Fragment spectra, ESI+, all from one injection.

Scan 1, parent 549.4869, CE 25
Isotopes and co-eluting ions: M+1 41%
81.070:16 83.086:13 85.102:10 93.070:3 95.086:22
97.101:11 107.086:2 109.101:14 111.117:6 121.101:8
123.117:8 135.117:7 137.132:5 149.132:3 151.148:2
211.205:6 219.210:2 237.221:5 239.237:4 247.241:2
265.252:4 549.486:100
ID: Composition C35H65O4+; not identified further. Eluted at 17.6 min.
Fragment ions: 549.486 = precursor; 265.252 = C18H33O+; 239.237 = C16H31O+; 237.221 = C16H29O+; 219.210 = C16H27+; 211.205 = C14H27O+; 151.148 = C11H19+; 149.132 = C11H17+; 137.132 = C10H17+; 135.117 = C10H15+; 123.117 = C9H15+; 121.101 = C9H13+; 111.117 = C8H15+; 109.101 = C8H13+; 107.086 = C8H11+; 97.101 = C7H13+; 95.086 = C7H11+; 93.070 = C7H9+; 85.102 = C6H13+; 83.086 = C6H11+; 81.070 = C6H9+

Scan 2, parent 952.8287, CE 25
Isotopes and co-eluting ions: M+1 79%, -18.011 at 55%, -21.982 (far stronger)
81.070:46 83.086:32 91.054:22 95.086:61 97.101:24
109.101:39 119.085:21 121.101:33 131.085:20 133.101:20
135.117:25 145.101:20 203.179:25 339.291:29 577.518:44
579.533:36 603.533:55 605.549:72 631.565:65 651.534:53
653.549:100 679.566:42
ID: Likely formula C61H106O6 ([M+NH4]+, ion C61H110NO6+). Eluted at 17.6 min.
Fragment ions: 679.566 = C45H75O4+; 653.549 = C43H73O4+; 651.534 = C43H71O4+; 631.565 = C41H75O4+; 605.549 = C39H73O4+; 603.533 = C39H71O4+; 577.518 = C37H69O4+; 203.179 = C15H23+; 145.101 = C11H13+; 135.117 = C10H15+; 133.101 = C10H13+; 131.085 = C10H11+; 121.101 = C9H13+; 119.085 = C9H11+; 109.101 = C8H13+; 97.101 = C7H13+; 95.086 = C7H11+; 91.054 = C7H7+; 83.086 = C6H11+; 81.070 = C6H9+

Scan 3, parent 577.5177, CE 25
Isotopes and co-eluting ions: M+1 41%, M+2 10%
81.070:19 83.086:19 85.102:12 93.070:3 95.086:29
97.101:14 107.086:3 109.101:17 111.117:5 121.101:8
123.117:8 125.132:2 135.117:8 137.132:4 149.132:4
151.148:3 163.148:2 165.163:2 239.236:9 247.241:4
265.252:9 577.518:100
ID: Composition C37H69O4+; not identified further. Eluted at 17.6 min.
Fragment ions: 577.518 = precursor; 265.252 = C18H33O+; 239.236 = C16H31O+; 165.163 = C12H21+; 163.148 = C12H19+; 151.148 = C11H19+; 149.132 = C11H17+; 137.132 = C10H17+; 135.117 = C10H15+; 125.132 = C9H17+; 123.117 = C9H15+; 121.101 = C9H13+; 111.117 = C8H15+; 109.101 = C8H13+; 107.086 = C8H11+; 97.101 = C7H13+; 95.086 = C7H11+; 93.070 = C7H9+; 85.102 = C6H13+; 83.086 = C6H11+; 81.070 = C6H9+

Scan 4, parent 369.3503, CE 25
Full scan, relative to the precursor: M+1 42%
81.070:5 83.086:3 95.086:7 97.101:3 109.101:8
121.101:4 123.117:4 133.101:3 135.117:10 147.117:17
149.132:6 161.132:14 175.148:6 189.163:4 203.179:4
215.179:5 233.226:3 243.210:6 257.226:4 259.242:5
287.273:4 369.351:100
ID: Composition C27H45+; not identified further. Class: Steroids and steroid derivatives. Eluted at 17.6 min.
Fragment ions: 369.351 = precursor; 287.273 = C21H35+ (loss of C6H10); 259.242 = C19H31+; 257.226 = C19H29+; 243.210 = C18H27+; 233.226 = C17H29+; 215.179 = C16H23+; 203.179 = C15H23+; 189.163 = C14H21+; 175.148 = C13H19+; 161.132 = C12H17+; 149.132 = C11H17+; 147.117 = C11H15+; 135.117 = C10H15+; 133.101 = C10H13+; 123.117 = C9H15+; 121.101 = C9H13+; 109.101 = C8H13+; 97.101 = C7H13+; 95.086 = C7H11+; 83.086 = C6H11+; 81.070 = C6H9+

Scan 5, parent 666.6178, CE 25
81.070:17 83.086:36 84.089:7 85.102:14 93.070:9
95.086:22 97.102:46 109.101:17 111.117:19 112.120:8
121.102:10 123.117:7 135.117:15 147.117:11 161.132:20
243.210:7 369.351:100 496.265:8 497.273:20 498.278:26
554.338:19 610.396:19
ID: [M+NH4]+ of CE 18:2, C45H76O2 (rule-based lipid annotation). Eluted at 17.6 min.
Fragment ions: 243.210 = C18H27+; 161.132 = C12H17+; 147.117 = C11H15+; 135.117 = C10H15+; 123.117 = C9H15+; 121.102 = C9H13+; 111.117 = C8H15+; 109.101 = C8H13+; 97.102 = C7H13+; 95.086 = C7H11+; 93.070 = C7H9+; 85.102 = C6H13+; 83.086 = C6H11+; 81.070 = C6H9+

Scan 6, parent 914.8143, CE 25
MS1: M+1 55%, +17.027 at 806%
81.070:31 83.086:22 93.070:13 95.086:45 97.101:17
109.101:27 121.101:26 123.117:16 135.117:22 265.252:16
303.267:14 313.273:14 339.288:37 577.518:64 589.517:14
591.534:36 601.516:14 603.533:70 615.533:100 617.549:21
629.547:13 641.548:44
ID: [M+NH4]+ of TG 55:4, C58H104O6 (rule-based lipid annotation). Eluted at 17.6 min.
Fragment ions: 603.533 = C39H71O4+; 591.534 = C38H71O4+; 135.117 = C10H15+; 123.117 = C9H15+; 121.101 = C9H13+; 109.101 = C8H13+; 97.101 = C7H13+; 95.086 = C7H11+; 93.070 = C7H9+; 83.086 = C6H11+; 81.070 = C6H9+

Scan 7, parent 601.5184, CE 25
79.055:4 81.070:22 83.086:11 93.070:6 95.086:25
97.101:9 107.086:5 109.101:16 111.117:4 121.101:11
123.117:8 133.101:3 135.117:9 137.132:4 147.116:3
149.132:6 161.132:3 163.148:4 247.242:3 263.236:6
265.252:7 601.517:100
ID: Composition C39H69O4+; not identified further. Eluted at 17.6 min.
Fragment ions: 601.517 = precursor; 265.252 = C18H33O+; 263.236 = C18H31O+; 247.242 = C18H31+; 163.148 = C12H19+; 161.132 = C12H17+; 149.132 = C11H17+; 147.116 = C11H15+; 137.132 = C10H17+; 135.117 = C10H15+; 133.101 = C10H13+; 123.117 = C9H15+; 121.101 = C9H13+; 111.117 = C8H15+; 109.101 = C8H13+; 107.086 = C8H11+; 97.101 = C7H13+; 95.086 = C7H11+; 93.070 = C7H9+; 83.086 = C6H11+; 81.070 = C6H9+; 79.055 = C6H7+

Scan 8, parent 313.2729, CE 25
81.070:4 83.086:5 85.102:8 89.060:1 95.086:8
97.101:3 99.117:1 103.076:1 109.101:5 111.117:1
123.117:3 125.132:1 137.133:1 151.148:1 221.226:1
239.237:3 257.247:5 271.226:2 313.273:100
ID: Composition C19H37O3+; not identified further. Class: Glycerolipids. Possibly formed in the source. Eluted at 17.6 min.
Fragment ions: 313.273 = precursor; 271.226 = C16H31O3+ (loss of C3H6); 257.247 = C16H33O2+ (loss of C3H4O); 239.237 = C16H31O+ (loss of C3H6O2); 221.226 = C16H29+ (loss of C3H8O3); 151.148 = C11H19+; 137.133 = C10H17+; 125.132 = C9H17+; 123.117 = C9H15+; 111.117 = C8H15+; 109.101 = C8H13+; 103.076 = C5H11O2+; 99.117 = C7H15+; 97.101 = C7H13+; 95.086 = C7H11+; 85.102 = C6H13+; 83.086 = C6H11+; 81.070 = C6H9+

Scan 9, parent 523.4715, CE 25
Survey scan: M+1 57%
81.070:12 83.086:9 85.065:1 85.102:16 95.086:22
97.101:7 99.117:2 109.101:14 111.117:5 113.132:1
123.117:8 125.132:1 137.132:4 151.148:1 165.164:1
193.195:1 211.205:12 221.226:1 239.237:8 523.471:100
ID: Ion formula probably C33H63O4+. Eluted at 17.6 min.
Fragment ions: 523.471 = precursor; 239.237 = C16H31O+; 221.226 = C16H29+; 211.205 = C14H27O+; 193.195 = C14H25+; 151.148 = C11H19+; 137.132 = C10H17+; 125.132 = C9H17+; 123.117 = C9H15+; 111.117 = C8H15+; 109.101 = C8H13+; 99.117 = C7H15+; 97.101 = C7H13+; 95.086 = C7H11+; 85.102 = C6H13+; 83.086 = C6H11+; 81.070 = C6H9+

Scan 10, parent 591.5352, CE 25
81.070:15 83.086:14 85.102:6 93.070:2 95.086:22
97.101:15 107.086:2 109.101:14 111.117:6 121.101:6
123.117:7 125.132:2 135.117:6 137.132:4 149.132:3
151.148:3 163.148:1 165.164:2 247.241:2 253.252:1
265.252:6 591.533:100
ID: Composition C38H71O4+; not identified further. Eluted at 17.6 min.
Fragment ions: 591.533 = precursor; 265.252 = C18H33O+; 253.252 = C17H33O+; 247.241 = C18H31+; 165.164 = C12H21+; 163.148 = C12H19+; 151.148 = C11H19+; 149.132 = C11H17+; 137.132 = C10H17+; 135.117 = C10H15+; 125.132 = C9H17+; 123.117 = C9H15+; 121.101 = C9H13+; 111.117 = C8H15+; 109.101 = C8H13+; 107.086 = C8H11+; 97.101 = C7H13+; 95.086 = C7H11+; 93.070 = C7H9+; 85.102 = C6H13+; 83.086 = C6H11+; 81.070 = C6H9+

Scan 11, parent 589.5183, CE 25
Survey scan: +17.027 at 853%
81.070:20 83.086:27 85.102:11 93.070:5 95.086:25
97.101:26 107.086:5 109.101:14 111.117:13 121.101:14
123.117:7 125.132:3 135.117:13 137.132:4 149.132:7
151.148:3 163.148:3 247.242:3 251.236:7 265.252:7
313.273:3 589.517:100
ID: Composition C38H69O4+; not identified further. Eluted at 17.6 min.
Fragment ions: 589.517 = precursor; 265.252 = C18H33O+; 251.236 = C17H31O+; 247.242 = C18H31+; 163.148 = C12H19+; 151.148 = C11H19+; 149.132 = C11H17+; 137.132 = C10H17+; 135.117 = C10H15+; 125.132 = C9H17+; 123.117 = C9H15+; 121.101 = C9H13+; 111.117 = C8H15+; 109.101 = C8H13+; 107.086 = C8H11+; 97.101 = C7H13+; 95.086 = C7H11+; 93.070 = C7H9+; 85.102 = C6H13+; 83.086 = C6H11+; 81.070 = C6H9+

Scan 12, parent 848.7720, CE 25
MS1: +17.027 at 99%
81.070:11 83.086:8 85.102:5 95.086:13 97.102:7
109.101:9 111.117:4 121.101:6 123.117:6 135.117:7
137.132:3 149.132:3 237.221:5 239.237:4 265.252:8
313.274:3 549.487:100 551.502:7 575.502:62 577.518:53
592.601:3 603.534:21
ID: [M+NH4]+ of TG 50:2, C53H98O6 (rule-based lipid annotation). Eluted at 17.6 min.
Fragment ions: 603.534 = C39H71O4+; 577.518 = C37H69O4+; 575.502 = C37H67O4+; 549.487 = C35H65O4+; 265.252 = C18H33O+; 239.237 = C16H31O+; 237.221 = C16H29O+; 135.117 = C10H15+; 123.117 = C9H15+; 121.101 = C9H13+; 111.117 = C8H15+; 109.101 = C8H13+; 97.102 = C7H13+; 95.086 = C7H11+; 85.102 = C6H13+; 83.086 = C6H11+; 81.070 = C6H9+

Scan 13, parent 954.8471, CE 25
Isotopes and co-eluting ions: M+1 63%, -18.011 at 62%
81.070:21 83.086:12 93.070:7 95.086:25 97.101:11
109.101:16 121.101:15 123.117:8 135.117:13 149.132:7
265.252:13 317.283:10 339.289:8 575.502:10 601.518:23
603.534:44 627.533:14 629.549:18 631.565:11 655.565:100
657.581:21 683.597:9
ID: Level 3: TG 58:5 | C61H108O6 | [M+NH4]+. Eluted at 17.6 min.
Fragment ions: 683.597 = C45H79O4+; 657.581 = C43H77O4+; 655.565 = C43H75O4+; 631.565 = C41H75O4+; 629.549 = C41H73O4+; 627.533 = C41H71O4+; 603.534 = C39H71O4+; 601.518 = C39H69O4+; 575.502 = C37H67O4+; 339.289 = C21H39O3+; 317.283 = C22H37O+; 265.252 = C18H33O+; 149.132 = C11H17+; 135.117 = C10H15+; 123.117 = C9H15+; 121.101 = C9H13+; 109.101 = C8H13+; 97.101 = C7H13+; 95.086 = C7H11+; 93.070 = C7H9+; 83.086 = C6H11+; 81.070 = C6H9+

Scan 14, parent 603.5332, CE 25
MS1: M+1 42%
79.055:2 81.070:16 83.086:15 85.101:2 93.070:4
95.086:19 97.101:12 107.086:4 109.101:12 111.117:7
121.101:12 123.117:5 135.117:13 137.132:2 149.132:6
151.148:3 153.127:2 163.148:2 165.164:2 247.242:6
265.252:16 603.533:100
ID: Composition C39H71O4+; not identified further. Class: Glycerolipids. Eluted at 17.6 min.
Fragment ions: 603.533 = precursor; 265.252 = C18H33O+; 247.242 = C18H31+; 165.164 = C12H21+; 163.148 = C12H19+; 153.127 = C10H17O+; 151.148 = C11H19+; 149.132 = C11H17+; 137.132 = C10H17+; 135.117 = C10H15+; 123.117 = C9H15+; 121.101 = C9H13+; 111.117 = C8H15+; 109.101 = C8H13+; 107.086 = C8H11+; 97.101 = C7H13+; 95.086 = C7H11+; 93.070 = C7H9+; 85.101 = C6H13+; 83.086 = C6H11+; 81.070 = C6H9+; 79.055 = C6H7+

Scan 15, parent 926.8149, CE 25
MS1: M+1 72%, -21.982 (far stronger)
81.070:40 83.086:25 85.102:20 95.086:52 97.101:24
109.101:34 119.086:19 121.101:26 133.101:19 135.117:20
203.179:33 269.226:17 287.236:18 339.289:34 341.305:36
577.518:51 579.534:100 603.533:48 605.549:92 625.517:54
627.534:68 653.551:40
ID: Ion formula probably C59H108NO6+. Eluted at 17.6 min.
Fragment ions: 653.551 = C43H73O4+; 627.534 = C41H71O4+; 605.549 = C39H73O4+; 579.534 = C37H71O4+; 341.305 = C21H41O3+; 339.289 = C21H39O3+; 269.226 = C20H29+; 203.179 = C15H23+; 135.117 = C10H15+; 133.101 = C10H13+; 121.101 = C9H13+; 119.086 = C9H11+; 109.101 = C8H13+; 97.101 = C7H13+; 95.086 = C7H11+; 85.102 = C6H13+; 83.086 = C6H11+; 81.070 = C6H9+

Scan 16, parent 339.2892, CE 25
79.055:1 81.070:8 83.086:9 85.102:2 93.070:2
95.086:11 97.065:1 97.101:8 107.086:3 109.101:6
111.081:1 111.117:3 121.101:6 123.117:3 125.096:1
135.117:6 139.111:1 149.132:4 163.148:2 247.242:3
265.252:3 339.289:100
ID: Composition C21H39O3+; not identified further. Possibly formed in the source. Eluted at 17.6 min.
Fragment ions: 339.289 = precursor; 265.252 = C18H33O+ (loss of C3H6O2); 247.242 = C18H31+ (loss of C3H8O3); 163.148 = C12H19+; 149.132 = C11H17+; 139.111 = C9H15O+; 135.117 = C10H15+; 125.096 = C8H13O+; 123.117 = C9H15+; 121.101 = C9H13+; 111.117 = C8H15+; 111.081 = C7H11O+; 109.101 = C8H13+; 107.086 = C8H11+; 97.101 = C7H13+; 97.065 = C6H9O+; 95.086 = C7H11+; 93.070 = C7H9+; 85.102 = C6H13+; 83.086 = C6H11+; 81.070 = C6H9+; 79.055 = C6H7+

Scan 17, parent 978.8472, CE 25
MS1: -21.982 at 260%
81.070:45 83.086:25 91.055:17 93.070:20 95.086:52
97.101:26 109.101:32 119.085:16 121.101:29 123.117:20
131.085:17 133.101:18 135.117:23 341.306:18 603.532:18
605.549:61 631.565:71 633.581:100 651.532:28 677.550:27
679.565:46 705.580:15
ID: Ion formula probably C63H112NO6+. Eluted at 17.6 min.
Fragment ions: 679.565 = C45H75O4+; 677.550 = C45H73O4+; 633.581 = C41H77O4+; 631.565 = C41H75O4+; 135.117 = C10H15+; 133.101 = C10H13+; 131.085 = C10H11+; 123.117 = C9H15+; 121.101 = C9H13+; 119.085 = C9H11+; 109.101 = C8H13+; 97.101 = C7H13+; 95.086 = C7H11+; 93.070 = C7H9+; 91.055 = C7H7+; 83.086 = C6H11+; 81.070 = C6H9+

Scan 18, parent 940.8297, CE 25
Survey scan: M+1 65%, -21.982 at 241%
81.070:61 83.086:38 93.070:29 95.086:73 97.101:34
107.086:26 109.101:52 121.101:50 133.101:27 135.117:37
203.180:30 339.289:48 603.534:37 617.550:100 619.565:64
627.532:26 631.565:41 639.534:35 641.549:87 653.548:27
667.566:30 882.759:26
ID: Likely formula C60H106O6 ([M+NH4]+, ion C60H110NO6+). Class: Glycerolipids. Eluted at 17.6 min.
Fragment ions: 667.566 = C44H75O4+; 641.549 = C42H73O4+; 639.534 = C42H71O4+; 631.565 = C41H75O4+; 619.565 = C40H75O4+; 617.550 = C40H73O4+; 603.534 = C39H71O4+; 339.289 = C21H39O3+; 203.180 = C15H23+; 135.117 = C10H15+; 133.101 = C10H13+; 121.101 = C9H13+; 109.101 = C8H13+; 107.086 = C8H11+; 97.101 = C7H13+; 95.086 = C7H11+; 93.070 = C7H9+; 83.086 = C6H11+; 81.070 = C6H9+

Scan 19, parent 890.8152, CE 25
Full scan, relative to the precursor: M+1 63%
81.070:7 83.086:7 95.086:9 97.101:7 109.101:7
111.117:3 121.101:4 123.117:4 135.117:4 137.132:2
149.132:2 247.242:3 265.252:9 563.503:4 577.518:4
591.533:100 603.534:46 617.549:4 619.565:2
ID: Level 3: TG 53:2 | C56H104O6 | [M+NH4]+. Eluted at 17.7 min.
Fragment ions: 617.549 = C40H73O4+; 603.534 = C39H71O4+; 591.533 = C38H71O4+; 577.518 = C37H69O4+; 265.252 = C18H33O+; 135.117 = C10H15+; 109.101 = C8H13+; 97.101 = C7H13+; 95.086 = C7H11+; 83.086 = C6H11+; 81.070 = C6H9+

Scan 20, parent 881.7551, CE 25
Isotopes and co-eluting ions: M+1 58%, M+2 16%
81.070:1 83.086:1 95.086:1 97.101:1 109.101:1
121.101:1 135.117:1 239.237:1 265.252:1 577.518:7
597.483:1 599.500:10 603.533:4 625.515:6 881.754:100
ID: Likely formula C55H102O6 ([M+Na]+, ion C55H102NaO6+). Eluted at 17.7 min.
Fragment ions: 881.754 = precursor; 599.500 = C37H68NaO4+; 265.252 = C18H33O+; 239.237 = C16H31O+; 135.117 = C10H15+; 121.101 = C9H13+; 109.101 = C8H13+; 97.101 = C7H13+; 95.086 = C7H11+; 83.086 = C6H11+; 81.070 = C6H9+

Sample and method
Organism or sample type: Homo sapiens
Acquired on: ABI Sciex 6600 TripleTOF
Sample: material: Cultured cells; genotype: wild type; strain: PLC/PRF/5 (PLC) hepatocellular carcinoma cell line; chromatography: HILIC; ACQUITY UPLC BEH Amide (100 x 2.1mm,1.7um)
Title: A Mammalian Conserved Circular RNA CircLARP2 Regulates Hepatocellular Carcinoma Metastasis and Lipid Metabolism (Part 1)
